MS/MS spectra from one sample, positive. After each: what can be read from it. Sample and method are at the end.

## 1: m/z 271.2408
67.0598; 3%
79.0555; 1%
91.0550; 9% (C7H7+ (loss of C13H24))
93.0691; 1%
105.0707; 2% (C8H9+ (loss of C12H22))
115.0533; 4% (C9H7+ (loss of C11H24))
116.0653; 3%
117.0691; 5% (C9H9+ (loss of C11H22))
119.0882; 3%
121.1004; 1% (C9H13+ (loss of C11H18))
127.0825; 1%
127.9545; 5%
129.0689; 6% (C10H9+ (loss of C10H22))
131.0863; 20% (C10H11+ (loss of C10H20))
133.1008; 7% (C10H13+ (loss of C10H18))
135.1181; 5%
144.0954; 1%
145.0998; 12%
147.1156; 1% (C11H15+ (loss of C9H16))
157.1014; 4% (C12H13+ (loss of C8H18))
159.1169; 9% (C12H15+ (loss of C8H16))
169.9654; 4%
173.1334; 19%
175.1541; 3%
187.1515; 1%
187.9749; 1%
189.1765; 4%
201.1618; 1%
210.9943; 2%
229.1551; 2%
229.1946; 3% (C17H25+ (loss of C3H6))
243.2103; 6% (C18H27+ (loss of C2H4))
271.2423; 100% (C20H31+ (precursor))
Annotation: The ion is C20H31+. Eluted at 8.0 min.

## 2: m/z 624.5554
59.0619; 23%
88.1128; 57%
281.2945; 5%
282.2787; 10% (C18H36NO+)
299.2577; 3%
299.3066; 5%
309.3263; 3%
310.3108; 6% (C20H40NO+)
313.2725; 4% (C19H37O3+)
325.2733; 19% (C20H37O3+)
327.2900; 6% (C20H39O3+)
327.3379; 3%
339.2890; 40% (C21H39O3+)
537.5337; 20%
565.5662; 30%
566.5706; 8%
589.5191; 100% (C38H69O4+ (loss of H2O + NH3))
607.5284; 5% (C38H71O5+ (loss of NH3))
622.6273; 4%
624.5544; 24% (C38H74NO5+ (precursor))
Annotation: The ion is C38H74NO5+. Class: Glycerolipids. Eluted at 7.9 min.

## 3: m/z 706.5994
81.0743; 1%
184.0726; 11% (C9H12O4+•)
245.2270; 2% (C18H29+)
263.2353; 2% (C18H31O+)
265.2614; 1%
291.2748; 1%
339.3011; 1%
355.2845; 3% (C21H39O4+)
381.2996; 6% (C23H41O4+)
407.3146; 10% (C25H43O4+)
409.3323; 23% (C25H45O4+)
435.3440; 4% (C27H47O4+)
437.3659; 1%
454.2311; 1%
522.5937; 1%
526.9019; 1%
573.4958; 1%
575.4999; 1%
591.5331; 2% (C38H71O4+ (loss of C5H9NO2))
601.5162; 14% (C39H69O4+ (loss of C4H11NO2))
629.5273; 2%
629.5486; 5% (C41H73O4+ (loss of C2H7NO2))
646.4706; 2%
647.5490; 5% (C40H73NO5+•)
671.4012; 1%
671.5657; 1%
671.5823; 2%
684.6172; 1%
684.6340; 1%
688.6070; 1%
688.6561; 1%
688.6764; 1%
688.6947; 2%
689.5756; 5%
706.5995; 100% (C43H80NO6+ (precursor))
Annotation: Level 4: C43H80NO6+. Eluted at 8.7 min.

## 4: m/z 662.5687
271.2428; 6% (C20H31+)
289.2527; 10% (C20H33O+)
311.2600; 4%
337.2744; 6% (C21H37O3+)
339.2902; 100% (C21H39O3+)
363.2907; 17%
365.3068; 11%
391.3216; 5% (C25H43O3+)
627.5353; 53% (C41H71O4+ (loss of H2O + NH3))
645.5467; 37% (C41H73O5+ (loss of NH3))
662.5740; 80% (C41H76NO5+ (precursor))
Annotation: diacylglycerol; DG 38:4; C41H72O5; [M+NH4]+. Only the total of carbons and double bonds is known. Eluted at 7.9 min.

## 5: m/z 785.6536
146.9817; 4%
184.0733; 61% (C5H15NO4P+)
580.5381; 6%
601.5148; 3%
602.5206; 13%
644.5678; 3%
725.5103; 2%
726.5137; 21%
785.6476; 100% (C45H90N2O6P+ (precursor))
Annotation: [M+H]+ of SM 40:2;O2, C45H89N2O6P. Eluted at 7.3 min.

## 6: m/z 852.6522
184.0730; 3% (C5H15NO4P+)
425.3992; 5% (C27H53O3+)
669.6376; 10% (C42H85O5+ (loss of C7H6NO3P))
711.6290; 53% (C47H83O4+ (loss of C2H8NO4P))
762.5126; 2%
792.5594; 3%
792.6223; 4% (C47H87NO6P+ (loss of C2H4O2))
793.6276; 15%
849.9431; 2%
852.6484; 100% (C49H91NO8P+ (precursor))
Annotation: The ion is C49H91NO8P+. Class: Glycerophospholipids. Eluted at 8.6 min.

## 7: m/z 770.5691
341.3058; 13% (C21H41O3+)
629.5510; 100% (C41H73O4+ (loss of C2H8NO4P))
770.5701; 45% (C43H81NO8P+ (precursor))
Annotation: The ion is C43H81NO8P+. Class: Glycerophospholipids. Eluted at 7.4 min.

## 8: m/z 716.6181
325.2884; 5% (C24H37+)
326.3773; 4%
339.2896; 39% (C21H39O3+)
343.2989; 16% (C24H39O+)
365.3054; 5% (C23H41O3+)
391.3169; 4%
393.3345; 9% (C25H45O3+)
395.3541; 8%
417.3410; 13%
575.5028; 4% (C37H67O4+ (loss of C8H15NO))
615.5805; 29%
681.5818; 100% (C45H77O4+ (loss of H2O + NH3))
699.5916; 93% (C45H79O5+ (loss of NH3))
716.6210; 92% (C45H82NO5+ (precursor))
Annotation: The ion is C45H82NO5+. Class: Glycerolipids. Eluted at 8.5 min.

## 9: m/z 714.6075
243.2083; 3%
313.2571; 3%
323.2738; 7% (C24H35+)
337.2746; 5% (C21H37O3+)
339.2883; 29% (C21H39O3+)
341.2822; 5% (C24H37O+)
363.2967; 3%
391.3200; 18% (C25H43O3+)
393.3377; 7%
415.3206; 10% (C27H43O3+)
515.4133; 3%
610.5323; 3%
615.5818; 3%
632.5312; 7%
656.6015; 4%
670.5515; 3%
679.5662; 65% (C45H75O4+ (loss of H2O + NH3))
696.6326; 2%
697.5754; 80% (C45H77O5+ (loss of NH3))
714.5995; 100% (C45H80NO5+ (precursor))
Annotation: Fragments are those of a diacylglycerol. Mass fits DG 42:6, C45H76O5, as [M+NH4]+. Eluted at 8.2 min.

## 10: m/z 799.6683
184.0733; 38% (C5H15NO4P+)
657.5842; 1%
658.5867; 22% (C39H81NO4P+ (loss of C7H11NO2))
781.6590; 1%
799.6700; 100% (C46H92N2O6P+ (precursor))
Annotation: [M+H]+ of SM 41:2;O2, C46H91N2O6P (rule-based lipid annotation). Eluted at 7.6 min.

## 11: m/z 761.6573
184.0729; 100% (C5H15NO4P+)
185.0757; 12%
620.5708; 6% (C36H79NO4P+ (loss of C7H11NO2))
761.6473; 42% (C43H90N2O6P+ (precursor))
Annotation: [M+H]+ of SM 38:0;O2, C43H89N2O6P (rule-based lipid annotation). Sum composition; the individual chains are not resolved. Eluted at 7.5 min.

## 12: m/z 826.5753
162.9552; 2%
184.0726; 13%
307.2613; 1%
309.2798; 2%
605.5493; 1%
628.5344; 1% (C37H74NO4S+ (loss of C7H12NaO3P))
643.5049; 1%
752.5276; 1%
767.4993; 20% (C41H77NaO7PS+ (loss of C3H9N))
826.5746; 100% (C44H86NNaO7PS+ (precursor))
Annotation: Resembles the [M+Na]+ spectrum of PC 36:1 (m/z 810.5983); the precursor differs by +S -O. (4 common, 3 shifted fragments) So [M+Na]+ of C44H86NO7PS. Treat the relationship as a lead only. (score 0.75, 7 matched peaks). Eluted at 7.4 min.

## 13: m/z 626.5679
88.1138; 3%
281.2971; 5%
282.2804; 18% (C18H36NO+)
309.3281; 5%
310.3121; 19%
327.2892; 34% (C20H39O3+)
339.2898; 33% (C21H39O3+)
591.5353; 100% (C38H71O4+ (loss of H2O + NH3))
609.5452; 6% (C38H73O5+ (loss of NH3))
626.5693; 38% (C38H76NO5+ (precursor))
Annotation: C38H76NO5+; most likely C38H72O5 as [M+NH4]+. No structure assigned. Class: Glycerolipids. Eluted at 8.2 min.

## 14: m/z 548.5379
224.2357; 3% (C15H30N+)
236.2378; 22% (C16H30N+)
252.2690; 3% (C17H34N+)
254.2449; 5%
264.2679; 52% (C18H34N+)
282.2780; 9% (C18H36NO+)
518.5327; 5%
530.5281; 10% (C36H68NO+ (loss of H2O))
531.3130; 2%
548.5410; 100% (C36H70NO2+ (precursor))
Annotation: Cer 36:1;O2, C36H71NO3, [M+H-H2O]+; ceramide by its class-specific fragments. Eluted at 7.5 min.

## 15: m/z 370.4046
58.0674; 1%
268.2990; 1% (C18H38N+ (loss of C6H14O))
282.3149; 17% (C19H40N+ (loss of C5H12O))
283.3237; 4%
284.3316; 1% (C19H42N+ (loss of C5H10O))
300.3256; 12% (C19H42NO+ (loss of C5H10))
326.3756; 1%
370.4054; 100% (C24H52NO+ (precursor))
Annotation: The ion is C24H52NO+. Class: Organonitrogen compounds. Eluted at 8.4 min.

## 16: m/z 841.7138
184.0727; 26% (C5H15NO4P+)
783.5692; 1%
838.9944; 1%
841.7166; 100% (C49H98N2O6P+ (precursor))
Annotation: Fragments are those of a sphingomyelin. Mass fits SM 44:2;O2, C49H97N2O6P, as [M+H]+. Eluted at 8.1 min.

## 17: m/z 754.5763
205.1947; 1% (C15H25+)
271.2397; 3%
294.3156; 1% (C20H40N+)
335.2585; 2% (C21H35O3+)
363.2895; 29% (C23H39O3+)
392.2935; 16%
486.2982; 2% (C25H45NO6P+)
571.4609; 2%
571.4805; 1%
613.5541; 5% (C41H73O3+ (loss of C2H8NO4P))
695.4595; 4%
711.5242; 1%
736.5696; 2%
754.5714; 100% (C43H81NO7P+ (precursor))
Annotation: C43H81NO7P+; most likely C43H80NO7P as [M+H]+. No structure assigned. Class: Glycerophospholipids. Eluted at 7.7 min.

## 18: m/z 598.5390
281.2979; 6%
282.2811; 29%
299.2584; 34% (C18H35O3+)
309.3301; 7%
310.3120; 30%
311.2581; 12% (C19H35O3+)
327.2898; 17% (C20H39O3+)
339.2908; 35% (C21H39O3+)
563.5040; 100% (C36H67O4+ (loss of H2O + NH3))
581.5175; 5%
598.5389; 35% (C36H72NO5+ (precursor))
Annotation: [M+NH4]+ of DG 33:1, C36H68O5 (rule-based lipid annotation). Eluted at 7.7 min.

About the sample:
Organism: Homo sapiens
Material: cells
Genotype: PPP1R3B overexpression
Time: 24 h
Medium: delipidated serum DMEM
Dose: 200 uM
Treatment: oleic acid
Strain: Huh7 Lok cell line
Method: QTOF positive mode
Project: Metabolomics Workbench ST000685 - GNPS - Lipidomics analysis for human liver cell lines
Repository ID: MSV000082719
